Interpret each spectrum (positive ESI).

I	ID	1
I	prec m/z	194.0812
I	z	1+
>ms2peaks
194.081 100 (C10H12NO3+ precursor); 108.081 89 (C7H10N+ (loss of C3H2O3)); 87.044 55 (C4H7O2+ (loss of C6H5NO)); 135.044 48 (C8H7O2+ (loss of C2H5NO)); 109.028 26 (C6H5O2+ (loss of C4H7NO)); 69.034 25 (C4H5O+ (loss of C6H7NO2));
148.076 15 (C9H10NO+ (loss of CH2O2)); 98.060 15 (C5H8NO+ (loss of C5H4O2)); 176.071 15 (C10H10NO2+ (loss of H2O)); 86.060 14 (C4H8NO+ (loss of C6H4O2)); 58.066 14 (C3H8N+ (loss of C7H4O3)); 110.060 11 (C6H8NO+ (loss of C4H4O2));
188.925 8; 176.107 7; 166.086 7 (C9H12NO2+ (loss of CO)); 125.071 7; 81.034 5 (C5H5O+ (loss of C5H7NO2)); 126.055 3;
137.060 3; 107.049 3; 170.914 3; 138.055 3; 150.092 3; 133.065 2;
120.081 2; 113.964 2; 70.065 2; 148.050 2; 130.065 2; 109.084 2;
105.070 2; 134.060 2; 161.060 2; 124.076 2; 83.013 2; 159.044 2
-> Composition C10H12NO3+; not identified further. Retention 0.4 min.

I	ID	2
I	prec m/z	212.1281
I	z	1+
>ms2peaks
98.060 100 (C5H8NO+ (loss of C6H10O2)); 194.081 93; 97.028 58 (C5H5O2+ (loss of C6H13NO)); 86.060 44 (C4H8NO+ (loss of C7H10O2)); 212.127 41 (C11H18NO3+ precursor); 166.086 40 (C9H12NO2+ (loss of C2H6O));
70.065 24 (C4H8N+ (loss of C7H10O3)); 87.044 24 (C4H7O2+ (loss of C7H11NO)); 168.065 22 (C8H10NO3+ (loss of C3H8)); 126.055 19 (C6H8NO2+ (loss of C5H10O)); 167.070 18 (C9H11O3+ (loss of C2H7N)); 152.071 15 (C8H10NO2+ (loss of C3H8O));
194.117 12 (C11H16NO2+ (loss of H2O)); 110.060 11 (C6H8NO+ (loss of C5H10O2)); 176.071 11; 182.081 11 (C9H12NO3+ (loss of C2H6)); 112.087 10; 194.045 8;
108.044 7 (C6H6NO+ (loss of C5H12O2)); 148.076 7 (C9H10NO+ (loss of C2H8O2)); 123.044 7 (C7H7O2+ (loss of C4H11NO)); 69.034 7 (C4H5O+ (loss of C7H13NO2)); 95.049 7 (C6H7O+ (loss of C5H11NO2)); 149.060 7 (C9H9O2+ (loss of C2H9NO));
109.065 7 (C7H9O+ (loss of C4H9NO2)); 166.098 6; 151.039 6; 195.075 6; 179.034 6; 150.054 6 (C8H8NO2+ (loss of C3H10O));
195.082 6; 125.059 6 (C7H9O2+ (loss of C4H9NO)); 193.930 5; 164.070 5 (C9H10NO2+ (loss of C2H8O)); 188.923 5; 109.028 5 (C6H5O2+ (loss of C5H13NO))
-> Composition C11H18NO3+; not identified further. Retention 0.4 min.

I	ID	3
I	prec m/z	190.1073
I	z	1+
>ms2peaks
144.102 100 (C7H14NO2+ (loss of CH2O2)); 162.055 78; 70.065 17 (C4H8N+ (loss of C4H8O4)); 98.096 14 (C6H12N+ (loss of C2H4O4)); 88.039 14 (C3H6NO2+ (loss of C5H10O2)); 158.129 8;
86.097 7 (C5H12N+ (loss of C3H4O4)); 76.040 6 (C2H6NO2+ (loss of C6H10O2)); 190.110 5; 69.070 4 (C5H9+ (loss of C3H7NO4)); 56.965 4; 161.059 4;
145.106 4; 85.029 3; 163.058 3; 73.029 3; 71.061 3; 171.062 3;
143.126 3; 86.060 3; 119.018 2; 85.065 2; 97.065 2; 98.976 2;
71.050 2
-> Composition C8H16NO4+; not identified further. Likely class: Carboxylic acids and derivatives. Retention 0.4 min.

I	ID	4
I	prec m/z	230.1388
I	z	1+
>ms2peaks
142.086 100 (C7H12NO2+ (loss of C4H8O2)); 230.138 85 (C11H20NO4+ precursor); 99.044 74 (C5H7O2+ (loss of C6H13NO2)); 70.065 74 (C4H8N+ (loss of C7H12O4)); 174.103 67; 86.060 41 (C4H8NO+ (loss of C7H12O3));
98.060 39 (C5H8NO+ (loss of C6H12O3)); 212.128 29 (C11H18NO3+ (loss of H2O)); 60.081 26 (C3H10N+ (loss of C8H10O4)); 132.958 23; 71.049 20 (C4H7O+ (loss of C7H13NO3)); 153.055 19 (C8H9O3+ (loss of C3H11NO));
212.092 18; 194.081 18; 87.044 17 (C4H7O2+ (loss of C7H13NO2)); 124.076 17 (C7H10NO+ (loss of C4H10O3)); 97.028 17 (C5H5O2+ (loss of C6H15NO2)); 184.990 17;
191.023 16; 86.096 16 (C5H12N+ (loss of C6H8O4)); 102.055 15 (C4H8NO2+ (loss of C7H12O2)); 197.045 15; 187.005 15; 98.097 14 (C6H12N+ (loss of C5H8O4));
167.071 14 (C9H11O3+ (loss of C2H9NO)); 212.984 14; 116.070 14 (C5H10NO2+ (loss of C6H10O2)); 173.012 13; 161.060 12; 125.060 11 (C7H9O2+ (loss of C4H11NO2));
211.095 11; 182.081 11 (C9H12NO3+ (loss of C2H8O)); 84.044 10 (C4H6NO+ (loss of C7H14O3)); 170.081 6 (C8H12NO3+ (loss of C3H8O)); 170.057 6; 131.974 6
-> Composition C11H20NO4+; not identified further. Retention 0.5 min.

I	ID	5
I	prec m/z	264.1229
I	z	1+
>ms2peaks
264.123 100 (C14H18NO4+ precursor); 132.081 21 (C9H10N+ (loss of C5H8O4)); 87.044 19 (C4H7O2+ (loss of C10H11NO2)); 178.086 16 (C10H12NO2+ (loss of C4H6O2)); 120.081 11 (C8H10N+ (loss of C6H8O4)); 200.128 8;
134.097 7 (C9H12N+ (loss of C5H6O4)); 105.070 6 (C8H9+ (loss of C6H9NO4)); 246.171 5; 85.028 5 (C4H5O2+ (loss of C10H13NO2)); 220.097 5 (C12H14NO3+ (loss of C2H4O)); 246.076 5;
246.134 5; 97.029 4 (C5H5O2+ (loss of C9H13NO2)); 246.113 4 (C14H16NO3+ (loss of H2O)); 162.091 3 (C10H12NO+ (loss of C4H6O3)); 144.081 3 (C10H10N+ (loss of C4H8O4)); 136.076 3 (C8H10NO+ (loss of C6H8O3));
99.044 3 (C5H7O2+ (loss of C9H11NO2)); 130.065 3 (C9H8N+ (loss of C5H10O4)); 137.060 3 (C8H9O2+ (loss of C6H9NO2)); 70.065 3 (C4H8N+ (loss of C10H10O4)); 247.108 3; 247.057 2;
109.065 2 (C7H9O+ (loss of C7H9NO3)); 91.054 2 (C7H7+ (loss of C7H11NO4)); 228.104 2; 228.123 2; 127.039 2 (C6H7O3+ (loss of C8H11NO)); 160.076 2 (C10H10NO+ (loss of C4H8O3));
69.034 2 (C4H5O+ (loss of C10H13NO3)); 218.139 2; 95.049 2 (C6H7O+ (loss of C8H11NO3)); 162.056 2 (C9H8NO2+ (loss of C5H10O2)); 158.997 2; 84.081 2 (C5H10N+ (loss of C9H8O4))
-> Composition C14H18NO4+; not identified further. Retention 0.5 min.

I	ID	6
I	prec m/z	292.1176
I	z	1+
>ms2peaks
292.118 100 (C15H18NO5+ precursor); 122.060 62 (C7H8NO+ (loss of C8H10O4)); 97.028 38 (C5H5O2+ (loss of C10H13NO3)); 91.054 23 (C7H7+); 246.112 22 (C14H16NO3+ (loss of CH2O2)); 130.086 21 (C6H12NO2+ (loss of C9H6O3));
120.081 19 (C8H10N+ (loss of C7H8O5)); 244.097 18 (C14H14NO3+ (loss of CH4O2)); 176.119 18; 143.058 18; 112.039 17 (C5H6NO2+ (loss of C10H12O3)); 260.091 13 (C14H14NO4+ (loss of CH4O));
198.092 12 (C13H12NO+ (loss of C2H6O4)); 123.068 11 (C7H9NO+•); 171.065 10 (C8H11O4+ (loss of C7H7NO)); 131.049 9 (C9H7O+ (loss of C6H11NO4)); 192.102 9 (C11H14NO2+ (loss of C4H4O3)); 112.076 9 (C6H10NO+ (loss of C9H8O4));
220.006 8; 95.060 8; 130.065 8 (C9H8N+ (loss of C6H10O5)); 85.028 7 (C4H5O2+); 103.054 7 (C8H7+ (loss of C7H11NO5)); 81.034 6 (C5H5O+);
87.044 6 (C4H7O2+); 99.044 6 (C5H7O2+ (loss of C10H11NO3)); 171.081 6 (C12H11O+ (loss of C3H7NO4)); 94.065 5 (C6H8N+ (loss of C9H10O5)); 274.107 5 (C15H16NO4+ (loss of H2O)); 156.081 5 (C11H10N+ (loss of C4H8O5));
70.065 5 (C4H8N+); 140.070 5 (C7H10NO2+ (loss of C8H8O3)); 216.103 5 (C13H14NO2+ (loss of C2H4O3)); 146.096 4 (C10H12N+ (loss of C5H6O5)); 127.039 3 (C6H7O3+ (loss of C9H11NO2)); 107.049 3 (C7H7O+ (loss of C8H11NO4))
-> Composition C15H18NO5+; not identified further. Retention 0.5 min.

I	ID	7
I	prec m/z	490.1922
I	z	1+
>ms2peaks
310.128 100 (C15H20NO6+ (loss of C6H12O6)); 292.118 58 (C15H18NO5+ (loss of C6H14O7)); 120.081 34 (C8H10N+); 264.123 34 (C14H18NO4+); 132.081 31 (C9H10N+); 166.087 31 (C9H12NO2+);
85.028 25 (C4H5O2+); 244.096 22 (C14H14NO3+); 178.087 16 (C10H12NO2+); 127.039 14 (C6H7O3+); 472.181 14 (C21H30NO11+ (loss of H2O)); 97.029 12 (C5H5O2+);
311.131 7; 234.990 7; 143.058 5; 198.092 5 (C13H12NO+); 69.034 4 (C4H5O+); 483.281 4;
240.757 3; 73.029 3; 58.003 3
-> Composition C21H32NO12+; not identified further. Likely class: Carboxylic acids and derivatives. Retention 0.5 min.

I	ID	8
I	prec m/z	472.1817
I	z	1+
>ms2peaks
310.129 100 (C15H20NO6+ (loss of C6H10O5)); 292.118 75 (C15H18NO5+ (loss of C6H12O6)); 120.081 55 (C8H10N+); 264.123 49 (C14H18NO4+); 166.086 47 (C9H12NO2+); 85.029 39 (C4H5O2+);
132.081 27 (C9H10N+); 97.029 25 (C5H5O2+); 127.039 23 (C6H7O3+); 244.098 22 (C14H14NO3+); 178.086 21 (C10H12NO2+); 70.065 18 (C4H8N+);
69.034 15 (C4H5O+); 246.112 8 (C14H16NO3+); 143.058 7; 198.092 7 (C13H12NO+); 472.181 6 (C21H30NO11+ precursor); 145.050 6 (C6H9O4+);
81.034 6 (C5H5O+); 173.014 5; 91.055 5 (C7H7+); 179.107 5 (C11H15O2+); 406.034 5; 114.055 5 (C5H8NO2+);
99.044 4; 91.984 4
-> Composition C21H30NO11+; not identified further. Retention 0.5 min.

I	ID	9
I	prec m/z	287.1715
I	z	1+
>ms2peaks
287.173 100 (C12H23N4O4+ precursor); 113.060 63 (C6H9O2+ (loss of C6H14N4O2)); 175.119 44 (C6H15N4O2+ (loss of C6H8O2)); 70.066 40 (C4H8N+); 158.093 33 (C6H12N3O2+ (loss of C6H11NO2)); 116.071 23 (C5H10NO2+ (loss of C7H13N3O2));
104.107 20 (C5H14NO+ (loss of C7H9N3O3)); 112.087 18 (C5H10N3+ (loss of C7H13NO4)); 99.044 14 (C5H7O2+ (loss of C7H16N4O2)); 87.044 13 (C4H7O2+); 268.154 13 (C12H20N4O3+•); 228.124 13 (C11H18NO4+ (loss of CH5N3));
209.129 10 (C11H17N2O2+ (loss of CH6N2O2)); 269.152 10; 125.060 10 (C7H9O2+ (loss of C5H14N4O2)); 60.056 10; 95.049 9 (C6H7O+ (loss of C6H16N4O3)); 86.060 6 (C4H8NO+);
85.029 6 (C4H5O2+); 72.081 5 (C4H10N+); 166.122 5 (C10H16NO+ (loss of C2H7N3O3)); 252.135 5 (C12H18N3O3+ (loss of H2O + NH3)); 142.086 4 (C7H12NO2+ (loss of C5H11N3O2)); 85.065 4 (C5H9O+);
98.060 4 (C5H8NO+ (loss of C7H15N3O3)); 115.087 4 (C5H11N2O+ (loss of C7H12N2O3)); 112.039 4 (C5H6NO2+ (loss of C7H17N3O2)); 123.044 4 (C7H7O2+ (loss of C5H16N4O2)); 71.050 4 (C4H7O+); 130.097 4 (C5H12N3O+ (loss of C7H11NO3));
165.055 4 (C9H9O3+ (loss of C3H14N4O)); 112.076 4 (C6H10NO+ (loss of C6H13N3O3)); 81.070 3 (C6H9+); 130.087 3 (C6H12NO2+ (loss of C6H11N3O2)); 137.060 3 (C8H9O2+ (loss of C4H14N4O2)); 83.049 3 (C5H7O+)
-> C12H23N4O4+; most likely C12H22N4O4 as [M+H]+. No structure assigned. Likely class: Carboxylic acids and derivatives. Retention 0.5 min.
Chance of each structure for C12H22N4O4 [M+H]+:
- CC(=O)CCCC(=O)NC(CCCNC(=N)N)C(=O)O (in silico): 13%
- CCC(=O)CCC(=O)NC(CCCNC(=N)N)C(=O)O (in silico): 3%
- none of these: 84%

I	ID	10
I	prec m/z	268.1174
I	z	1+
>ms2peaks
98.060 100 (C5H8NO+ (loss of C8H10O4)); 136.062 71; 268.118 59 (C13H18NO5+ precursor); 250.107 34 (C13H16NO4+ (loss of H2O)); 87.044 32 (C4H7O2+ (loss of C9H11NO3)); 126.055 28 (C6H8NO2+ (loss of C7H10O3));
222.113 28 (C12H16NO3+ (loss of CH2O2)); 70.065 16 (C4H8N+ (loss of C9H10O5)); 85.028 12 (C4H5O2+ (loss of C9H13NO3)); 167.070 12 (C9H11O3+ (loss of C4H7NO2)); 182.117 11 (C10H16NO2+ (loss of C3H2O3)); 164.070 11 (C9H10NO2+ (loss of C4H8O3));
120.081 9 (C8H10N+ (loss of C5H8O5)); 232.098 8 (C13H14NO3+ (loss of 2 H2O)); 177.055 8 (C10H9O3+ (loss of C3H9NO2)); 204.103 7 (C12H14NO2+ (loss of CH2O2 + H2O)); 182.081 7 (C9H12NO3+ (loss of C4H6O2)); 162.091 7 (C10H12NO+ (loss of C3H6O4));
71.049 6 (C4H7O+ (loss of C9H11NO4)); 84.081 6 (C5H10N+ (loss of C8H8O5)); 99.044 6 (C5H7O2+ (loss of C8H11NO3)); 116.071 6 (C5H10NO2+ (loss of C8H8O3)); 97.029 6 (C5H5O2+ (loss of C8H13NO3)); 69.034 6 (C4H5O+ (loss of C9H13NO4));
165.091 5 (C10H13O2+ (loss of C3H5NO3)); 249.115 5; 250.145 5; 208.097 4; 204.064 4; 154.050 3;
153.055 3; 200.071 3; 166.086 3; 127.039 3; 86.060 3; 210.076 3
-> C13H18NO5+; most likely C13H17NO5 as [M+H]+. No structure assigned. Retention 0.5 min.
Chance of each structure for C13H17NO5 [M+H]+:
- COc1cc(C(=O)CNCCCC(=O)O)ccc1O (in silico): 12%
- none of these: 88%

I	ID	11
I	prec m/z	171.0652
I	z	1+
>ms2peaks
111.044 100 (C6H7O2+ (loss of C2H4O2)); 139.039 40 (C7H7O3+ (loss of CH4O)); 171.065 26 (C8H11O4+ precursor); 56.965 11; 89.071 9; 83.049 8 (C5H7O+ (loss of C3H4O3));
72.045 6; 109.101 5; 125.060 5 (C7H9O2+ (loss of CH2O2)); 153.091 5; 111.080 4; 112.047 4;
65.039 4 (C5H5+ (loss of C3H6O4)); 153.055 4 (C8H9O3+ (loss of H2O)); 67.055 4; 95.049 3 (C6H7O+ (loss of C2H4O3)); 148.977 3; 83.086 3;
124.075 3; 97.065 3 (C6H9O+ (loss of C2H2O3)); 125.096 3; 155.034 2; 121.040 2; 81.070 2;
109.959 2; 93.033 2 (C6H5O+ (loss of C2H6O3)); 55.055 2
-> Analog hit: 3,4-Dihydroxymandelic acid | O=C(O)C(O)c1ccc(O)c(O)c1 | [M+H-H2O]+ | delta +4.0313 | +H4. 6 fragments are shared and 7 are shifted. Ion formula C8H11O4+. The formula is firmer than the structure. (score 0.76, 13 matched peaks). Retention 0.7 min.

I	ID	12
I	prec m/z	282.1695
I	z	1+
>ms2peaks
282.170 100 (C15H24NO4+ precursor); 196.133 34 (C11H18NO2+ (loss of C4H6O2)); 87.044 18 (C4H7O2+ (loss of C11H17NO2)); 165.115 4 (C10H15NO+•); 209.105 3; 251.152 2;
220.133 2 (C13H18NO2+ (loss of C2H6O2)); 208.135 1; 197.136 1; 134.096 1; 121.028 1; 123.068 1;
264.161 1
-> Composition C15H24NO4+; not identified further. Retention 0.8 min.

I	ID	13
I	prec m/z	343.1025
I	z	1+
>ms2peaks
181.050 100 (C9H9O4+ (loss of C6H10O5)); 215.037 33; 125.096 6 (C8H13O+); 182.053 5; 69.034 5 (C4H5O+); 127.039 4;
199.063 2; 343.098 2
-> Composition C15H19O9+; not identified further. Retention 0.9 min.

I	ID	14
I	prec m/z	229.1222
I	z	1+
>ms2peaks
229.123 100 (C15H17O2+ precursor); 211.112 36 (C15H15O+ (loss of H2O)); 201.128 28 (C14H17O+ (loss of CO)); 183.117 26 (C14H15+ (loss of CH2O2)); 187.113 22 (C13H15O+ (loss of C2H2O)); 84.960 13;
95.049 9 (C6H7O+ (loss of C9H10O)); 69.034 9 (C4H5O+ (loss of C11H12O)); 196.088 8 (C14H12O+•); 145.065 8 (C10H9O+ (loss of C5H8O)); 56.965 8; 81.070 8 (C6H9+ (loss of C9H8O2));
138.906 7; 122.037 7 (C7H6O2+•); 105.070 6 (C8H9+ (loss of C7H8O2))
-> Composition C15H17O2+; not identified further. Retention 1.6 min.

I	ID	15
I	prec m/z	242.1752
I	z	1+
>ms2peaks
143.107 100 (C8H15O2+ (loss of C5H9NO)); 196.133 43 (C11H18NO2+ (loss of C2H6O)); 125.096 40 (C8H13O+ (loss of C5H11NO2)); 201.021 35; 242.176 30 (C13H24NO3+ precursor); 219.032 29;
107.085 21 (C8H11+ (loss of C5H13NO3)); 81.070 12 (C6H9+ (loss of C7H15NO3)); 86.060 10 (C4H8NO+ (loss of C9H16O2)); 123.081 9 (C8H11O+ (loss of C5H13NO2)); 109.065 9 (C7H9O+ (loss of C6H15NO2)); 175.041 9;
215.059 9; 99.044 9 (C5H7O2+ (loss of C8H17NO)); 108.959 8; 85.065 8 (C5H9O+ (loss of C8H15NO2)); 90.948 7; 56.965 7;
109.102 7 (C8H13+ (loss of C5H11NO3)); 72.938 7; 181.085 7; 71.049 7 (C4H7O+ (loss of C9H17NO2)); 113.964 6; 140.017 6;
95.049 6 (C6H7O+ (loss of C7H17NO2)); 83.086 6 (C6H11+ (loss of C7H13NO3)); 97.065 6 (C6H9O+ (loss of C7H15NO2)); 187.163 5; 105.070 5 (C8H9+ (loss of C5H15NO3)); 112.062 5;
83.050 5 (C5H7O+ (loss of C8H17NO2)); 86.951 4
-> Composition C13H24NO3+; not identified further. Retention 1.8 min.

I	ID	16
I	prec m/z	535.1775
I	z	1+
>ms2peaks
203.053 100 (C6H12NaO6+); 535.177 48 (C24H32NaO12+ precursor); 137.060 31 (C8H9O2+); 355.115 24 (C18H20NaO6+ (loss of C6H12O6)); 167.071 9 (C9H11O3+); 514.048 8;
325.106 7; 499.125 7; 275.796 7; 518.016 7; 424.519 7; 326.077 6;
355.351 6
-> C24H32NaO12+; most likely C24H32O12 as [M+Na]+. No structure assigned. Retention 1.9 min.
Chance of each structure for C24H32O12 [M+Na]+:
- COc1cc(C(OC2OC(CO)C(O)C(O)C2O)C(CO)c2cc(OC)c(O)c(OC)c2)ccc1O (in silico): 14%
- none of these: 86%

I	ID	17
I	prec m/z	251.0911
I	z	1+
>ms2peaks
223.097 100 (C12H15O4+ (loss of CO)); 192.078 100 (C11H12O3+•); 251.091 90 (C13H15O5+ precursor); 191.070 57 (C11H11O3+ (loss of C2H4O2)); 219.066 45 (C12H11O4+ (loss of CH4O)); 220.073 37 (C12H12O4+•);
236.068 31 (C12H12O5+•); 163.076 28 (C10H11O2+ (loss of C3H4O3)); 195.102 21 (C11H15O3+ (loss of C2O2)); 209.081 14 (C11H13O4+ (loss of C2H2O)); 181.086 13 (C10H13O3+ (loss of C3H2O2)); 208.073 13 (C11H12O4+•);
177.055 13 (C10H9O3+ (loss of C3H6O2)); 176.047 12 (C10H8O3+•); 221.045 11 (C11H9O5+ (loss of C2H6)); 180.078 10 (C10H12O3+•); 207.066 9 (C11H11O4+ (loss of C2H4O)); 205.050 9 (C11H9O4+ (loss of C2H6O));
149.060 8 (C9H9O2+ (loss of C4H6O3)); 135.080 8 (C9H11O+ (loss of C4H4O4)); 167.071 8 (C9H11O3+ (loss of C4H4O2)); 193.049 8 (C10H9O4+ (loss of C3H6O)); 166.063 7; 193.084 6;
205.086 6 (C12H13O3+ (loss of CH2O2)); 224.100 6; 178.062 6; 55.018 5 (C3H3O+ (loss of C10H12O4)); 75.044 5 (C3H7O2+ (loss of C10H8O3)); 233.118 5;
133.065 5 (C9H9O+ (loss of C4H6O4)); 233.081 4 (C13H13O4+ (loss of H2O)); 109.065 4 (C7H9O+ (loss of C6H6O4)); 165.055 4 (C9H9O3+ (loss of C4H6O2)); 190.063 4; 205.123 4
-> Composition C13H15O5+; not identified further. Retention 2.1 min.

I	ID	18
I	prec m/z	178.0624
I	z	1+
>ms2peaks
178.063 100 (C10H10O3+ precursor); 163.039 67 (C9H7O3+ (loss of CH3)); 133.028 19 (C8H5O2+ (loss of C2H5O)); 121.065 15 (C8H9O+ (loss of C2HO2)); 107.049 11 (C7H7O+ (loss of C3H3O2)); 149.060 9 (C9H9O2+ (loss of CHO));
135.044 7 (C8H7O2+ (loss of C2H3O)); 151.039 5 (C8H7O3+ (loss of C2H3)); 123.044 5 (C7H7O2+ (loss of C3H3O)); 119.049 4 (C8H7O+ (loss of C2H3O2)); 91.054 3 (C7H7+ (loss of C3H3O3)); 164.042 3;
93.070 3 (C7H9+ (loss of C3HO3)); 133.101 3; 151.076 3; 95.049 3 (C6H7O+ (loss of C4H3O2)); 147.044 3; 131.086 2;
161.024 2; 136.015 2; 105.070 2; 119.086 2; 137.096 2; 122.068 2;
161.096 2; 149.096 1; 148.052 1; 79.054 1; 107.086 1; 135.081 1
-> Precursor ion composition C10H10O3+; no structure assigned. Retention 2.2 min.

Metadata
Instrument: Q Exactive
Study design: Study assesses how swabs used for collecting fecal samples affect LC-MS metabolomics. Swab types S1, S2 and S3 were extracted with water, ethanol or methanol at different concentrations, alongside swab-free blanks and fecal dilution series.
Run type: blank
Method: C18 RP-UHPLC Q Exactive positive
Study: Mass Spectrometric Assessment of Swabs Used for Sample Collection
Tags: Swab, metabolomics, GNPS, feces
MassIVE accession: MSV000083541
